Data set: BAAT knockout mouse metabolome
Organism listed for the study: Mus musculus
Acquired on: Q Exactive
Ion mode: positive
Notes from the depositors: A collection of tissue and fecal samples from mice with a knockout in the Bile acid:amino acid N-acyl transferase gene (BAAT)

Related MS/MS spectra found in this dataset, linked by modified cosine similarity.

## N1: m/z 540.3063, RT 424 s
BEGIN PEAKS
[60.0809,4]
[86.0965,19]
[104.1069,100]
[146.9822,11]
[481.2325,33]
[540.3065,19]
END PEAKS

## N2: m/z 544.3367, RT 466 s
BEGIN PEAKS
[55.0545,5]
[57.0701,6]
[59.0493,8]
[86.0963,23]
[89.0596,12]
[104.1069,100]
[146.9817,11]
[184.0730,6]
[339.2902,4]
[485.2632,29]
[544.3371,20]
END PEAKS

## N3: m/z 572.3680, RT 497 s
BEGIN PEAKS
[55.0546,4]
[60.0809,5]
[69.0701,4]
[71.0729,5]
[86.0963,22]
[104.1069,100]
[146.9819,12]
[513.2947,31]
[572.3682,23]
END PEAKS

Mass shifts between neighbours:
N3 - N1: 32.0617 (+C2H8)
N3 - N2: 28.0312 (+C2H4)

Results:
N3: Likely formula C28H56NO7P ([M+Na]+, ion C28H56NNaO7P+).
N1: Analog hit: LPC 18:1 | [M+Na]+ | delta -4.0313 | -H4. That gives C26H48NO7P ([M+Na]+). Most simply four fewer hydrogens (two more double bonds or rings), position undetermined.
N2: C26H52NO7P, [M+Na]+: LPC 18:1 or an isomer (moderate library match). The chain is known only by its carbons and double bonds.
